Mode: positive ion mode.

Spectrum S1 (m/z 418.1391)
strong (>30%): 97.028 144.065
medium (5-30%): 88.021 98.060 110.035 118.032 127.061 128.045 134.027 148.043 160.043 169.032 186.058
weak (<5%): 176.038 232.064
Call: Likely formula C15H23N5O7S ([M+H]+, ion C15H24N5O7S+). Confidence 0.95. It comes off at 1.9 min.
Assigned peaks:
232.064 C9H14NO4S+
186.058 C8H12NO2S+
176.038 C6H10NO3S+
169.032 C8H9O2S+
160.043 C6H10NO2S+
148.043 C5H10NO2S+
144.065 C6H10NO3+
134.027 C4H8NO2S+
128.045 C4H6N3O2+
127.061 C4H7N4O+
118.032 C4H8NOS+
110.035 C4H4N3O+
98.060 C5H8NO+
97.028 C5H5O2+
88.021 C3H6NS+
Possible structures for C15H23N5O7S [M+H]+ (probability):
CC(=O)NC(CCSCC1OC(n2cnc(C(N)=O)c2N)C(O)C1O)C(=O)O (in silico): 19%
something else: 81%

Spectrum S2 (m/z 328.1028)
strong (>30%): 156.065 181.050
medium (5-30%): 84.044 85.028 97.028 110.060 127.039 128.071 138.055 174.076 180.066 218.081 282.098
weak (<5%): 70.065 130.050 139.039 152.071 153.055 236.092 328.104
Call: Likely formula C14H17NO8 ([M+H]+, ion C14H18NO8+). Class: Carboxylic acids and derivatives. Confidence 0.96. It comes off at 2.0 min.
Assigned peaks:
328.104 precursor
236.092 C12H14NO4+ (loss of C2H4O4)
218.081 C12H12NO3+
181.050 C9H9O4+
180.066 C9H10NO3+
174.076 C7H12NO4+
156.065 C7H10NO3+
153.055 C8H9O3+
152.071 C8H10NO2+
139.039 C7H7O3+
138.055 C7H8NO2+
130.050 C5H8NO3+
128.071 C6H10NO2+
127.039 C6H7O3+
110.060 C6H8NO+
97.028 C5H5O2+
85.028 C4H5O2+
84.044 C4H6NO+
70.065 C4H8N+

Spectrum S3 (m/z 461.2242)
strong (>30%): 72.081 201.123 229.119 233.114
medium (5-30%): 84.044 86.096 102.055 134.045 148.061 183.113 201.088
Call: Likely formula C19H32N4O9 ([M+H]+, ion C19H33N4O9+). Confidence 0.97. It comes off at 2.1 min.
Assigned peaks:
233.114 C9H17N2O5+
229.119 C10H17N2O4+
201.123 C9H17N2O3+
183.113 C9H15N2O2+
148.061 C5H10NO4+
134.045 C4H8NO4+
102.055 C4H8NO2+
86.096 C5H12N+
84.044 C4H6NO+
72.081 C4H10N+

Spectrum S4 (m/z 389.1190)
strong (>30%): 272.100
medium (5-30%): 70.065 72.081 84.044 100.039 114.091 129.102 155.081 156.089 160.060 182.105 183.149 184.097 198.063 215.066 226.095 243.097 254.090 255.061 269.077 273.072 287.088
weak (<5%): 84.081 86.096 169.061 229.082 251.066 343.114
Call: Best ion formula, uncertain: C15H21N2O10+. Confidence 0.56. It comes off at 2.0 min.
Assigned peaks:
343.114 C14H19N2O8+ (loss of CH2O2)
287.088 C11H15N2O7+
273.072 C10H13N2O7+
272.100 C11H16N2O6+•
269.077 C11H13N2O6+
255.061 C10H11N2O6+
254.090 C11H14N2O5+•
251.066 C11H11N2O5+
243.097 C10H15N2O5+
229.082 C9H13N2O5+
215.066 C8H11N2O5+
184.097 C9H14NO3+
169.061 C7H9N2O3+
160.060 C6H10NO4+
155.081 C7H11N2O2+
129.102 C6H13N2O+
114.091 C6H12NO+
100.039 C4H6NO2+
86.096 C5H12N+
84.081 C5H10N+
84.044 C4H6NO+
72.081 C4H10N+
70.065 C4H8N+

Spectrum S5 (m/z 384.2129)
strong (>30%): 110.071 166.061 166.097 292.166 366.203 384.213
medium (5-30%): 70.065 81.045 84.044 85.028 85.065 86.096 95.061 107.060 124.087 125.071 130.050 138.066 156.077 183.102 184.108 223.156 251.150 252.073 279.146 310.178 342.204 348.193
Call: Ion formula C18H30N3O6+; adduct and structure open. Confidence 0.98. It comes off at 2.0 min.
Assigned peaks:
384.213 precursor
366.203 C18H28N3O5+ (loss of H2O)
348.193 C18H26N3O4+ (loss of 2 H2O)
310.178 C17H26O5+•
292.166 C17H24O4+•
223.156 C13H21NO2+•
184.108 C8H14N3O2+
183.102 C10H15O3+
166.097 C8H12N3O+
166.061 C7H8N3O2+
156.077 C6H10N3O2+
138.066 C6H8N3O+
130.050 C5H8NO3+
125.071 C6H9N2O+
124.087 C6H10N3+
110.071 C5H8N3+
107.060 C6H7N2+
95.061 C5H7N2+
86.096 C5H12N+
85.065 C5H9O+
85.028 C4H5O2+
84.044 C4H6NO+
81.045 C4H5N2+
70.065 C4H8N+

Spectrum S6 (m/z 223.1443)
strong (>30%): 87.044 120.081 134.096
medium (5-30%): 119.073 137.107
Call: Ion formula C12H19N2O2+; adduct and structure open. Confidence 0.99. It comes off at 2.0 min.
Assigned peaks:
137.107 C8H13N2+ (loss of C4H6O2)
134.096 C9H12N+ (loss of C3H7NO2)
120.081 C8H10N+
87.044 C4H7O2+

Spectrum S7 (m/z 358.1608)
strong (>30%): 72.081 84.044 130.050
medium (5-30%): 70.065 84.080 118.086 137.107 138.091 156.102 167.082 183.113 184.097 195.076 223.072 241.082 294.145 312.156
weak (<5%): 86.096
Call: Ion formula C15H24N3O7+; adduct and structure open. Class: Carboxylic acids and derivatives. Confidence 0.99. It comes off at 1.9 min.
Assigned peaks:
294.145 C14H20N3O4+ (loss of CH2O2 + H2O)
241.082 C10H13N2O5+
223.072 C10H11N2O4+
195.076 C9H11N2O3+
184.097 C9H14NO3+
183.113 C9H15N2O2+
167.082 C8H11N2O2+
156.102 C8H14NO2+
138.091 C8H12NO+
137.107 C8H13N2+
130.050 C5H8NO3+
118.086 C5H12NO2+
86.096 C5H12N+
84.080 C5H10N+
84.044 C4H6NO+
72.081 C4H10N+
70.065 C4H8N+

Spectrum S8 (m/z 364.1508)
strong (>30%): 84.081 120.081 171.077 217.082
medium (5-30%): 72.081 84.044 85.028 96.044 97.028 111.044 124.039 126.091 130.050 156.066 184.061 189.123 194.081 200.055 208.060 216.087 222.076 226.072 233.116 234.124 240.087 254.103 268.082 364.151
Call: Ion formula C17H22N3O6+; adduct and structure open. Class: Carboxylic acids and derivatives. Confidence 1.00. It comes off at 1.9 min.
Assigned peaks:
364.151 precursor
268.082 C12H14NO6+ (loss of C5H8N2)
254.103 C12H16NO5+
240.087 C11H14NO5+
234.124 C12H16N3O2+
233.116 C14H17O3+
222.076 C11H12NO4+
217.082 C8H13N2O5+
216.087 C9H14NO5+
208.060 C10H10NO4+
200.055 C8H10NO5+
194.081 C10H12NO3+
189.123 C8H17N2O3+
184.061 C8H10NO4+
171.077 C7H11N2O3+
156.066 C7H10NO3+
130.050 C5H8NO3+
126.091 C7H12NO+
124.039 C6H6NO2+
120.081 C8H10N+
111.044 C6H7O2+
97.028 C5H5O2+
96.044 C5H6NO+
85.028 C4H5O2+
84.081 C5H10N+
84.044 C4H6NO+
72.081 C4H10N+
Possible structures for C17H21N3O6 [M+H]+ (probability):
COC(=O)C=CC(=O)NCC(NC(=O)C(N)Cc1ccccc1)C(=O)O: 12%
NC(Cc1ccccc1)C(=O)NC(CN1C(=O)CCC1C(=O)O)C(=O)O (in silico): 3%
C=C(NC(=O)C(N)Cc1ccccc1)C(=O)NC(CCC(=O)O)C(=O)O (in silico): 3%
something else: 82%

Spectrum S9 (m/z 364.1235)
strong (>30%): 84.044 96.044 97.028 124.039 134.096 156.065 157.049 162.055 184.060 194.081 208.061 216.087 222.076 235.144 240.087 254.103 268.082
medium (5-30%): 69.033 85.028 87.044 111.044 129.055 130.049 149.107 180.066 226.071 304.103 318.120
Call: Ion formula C14H22NO10+; adduct and structure open. Class: Carboxylic acids and derivatives. Confidence 0.95. It comes off at 2.1 min.
Assigned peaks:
268.082 C12H14NO6+ (loss of C2H8O4)
254.103 C12H16NO5+
240.087 C11H14NO5+
226.071 C10H12NO5+
222.076 C11H12NO4+
216.087 C9H14NO5+
194.081 C10H12NO3+
184.060 C8H10NO4+
180.066 C9H10NO3+
162.055 C9H8NO2+
157.049 C7H9O4+
156.065 C7H10NO3+
134.096 C9H12N+
130.049 C5H8NO3+
129.055 C6H9O3+
124.039 C6H6NO2+
111.044 C6H7O2+
97.028 C5H5O2+
96.044 C5H6NO+
87.044 C4H7O2+
85.028 C4H5O2+
84.044 C4H6NO+
69.033 C4H5O+

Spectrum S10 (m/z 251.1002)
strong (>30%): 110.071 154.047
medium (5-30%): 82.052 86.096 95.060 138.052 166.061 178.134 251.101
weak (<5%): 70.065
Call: Likely formula C10H16N2O4 ([M+Na]+, ion C10H16N2NaO4+). Class: Carboxylic acids and derivatives. Confidence 0.96. It comes off at 2.1 min.
Assigned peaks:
251.101 precursor
154.047 C5H9NNaO3+ (loss of C5H7NO)
138.052 C5H9NNaO2+
95.060 C5H7N2+
86.096 C5H12N+
70.065 C4H8N+
Possible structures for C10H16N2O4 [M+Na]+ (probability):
1-[(2S)-2-acetamidopropanoyl]pyrrolidine-2-carboxylic acid, CC(=O)NC(C)C(=O)N1CCCC1C(=O)O: 11%
Hydroxyprolyl-Proline, O=C(O)C1CCCN1C(=O)C1CC(O)CN1: 5%
something else: 84%

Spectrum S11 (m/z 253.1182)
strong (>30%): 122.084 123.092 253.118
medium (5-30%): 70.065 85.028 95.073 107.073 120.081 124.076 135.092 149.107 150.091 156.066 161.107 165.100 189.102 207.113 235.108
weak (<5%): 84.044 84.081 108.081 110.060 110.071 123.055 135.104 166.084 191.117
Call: Ion formula C12H17N2O4+; adduct and structure open. Class: Carboxylic acids and derivatives. Confidence 0.99. It comes off at 1.9 min.
Assigned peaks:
253.118 precursor
235.108 C12H15N2O3+ (loss of H2O)
207.113 C11H15N2O2+ (loss of CH2O2)
191.117 C11H15N2O+ (loss of CH2O3)
189.102 C11H13N2O+ (loss of CH2O2 + H2O)
161.107 C10H13N2+ (loss of C2H4O4)
156.066 C7H10NO3+ (loss of C5H7NO)
150.091 C9H12NO+
149.107 C9H13N2+
135.092 C8H11N2+
124.076 C7H10NO+
123.092 C7H11N2+
123.055 C6H7N2O+
122.084 C7H10N2+•
120.081 C8H10N+
110.060 C6H8NO+
108.081 C7H10N+
107.073 C7H9N+•
85.028 C4H5O2+
84.081 C5H10N+
84.044 C4H6NO+
70.065 C4H8N+

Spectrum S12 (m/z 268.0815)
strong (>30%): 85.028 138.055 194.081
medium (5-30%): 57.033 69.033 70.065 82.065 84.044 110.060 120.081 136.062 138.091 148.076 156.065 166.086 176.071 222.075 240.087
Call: Ion formula C12H14NO6+; adduct and structure open. Confidence 0.95. It comes off at 2.1 min.
Assigned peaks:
240.087 C11H14NO5+ (loss of CO)
222.075 C11H12NO4+ (loss of CH2O2)
194.081 C10H12NO3+ (loss of C2H2O3)
176.071 C10H10NO2+ (loss of C2H4O4)
166.086 C9H12NO2+
156.065 C7H10NO3+
148.076 C9H10NO+
138.091 C8H12NO+
138.055 C7H8NO2+
120.081 C8H10N+
110.060 C6H8NO+
85.028 C4H5O2+
84.044 C4H6NO+
82.065 C5H8N+
70.065 C4H8N+
69.033 C4H5O+
57.033 C3H5O+

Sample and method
Species: Amycolatopsis japonicum
Mass spectrometer: Orbitrap ID-X
Preparation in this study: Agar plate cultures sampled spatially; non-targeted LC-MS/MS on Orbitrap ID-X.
Setting: agar plate
Data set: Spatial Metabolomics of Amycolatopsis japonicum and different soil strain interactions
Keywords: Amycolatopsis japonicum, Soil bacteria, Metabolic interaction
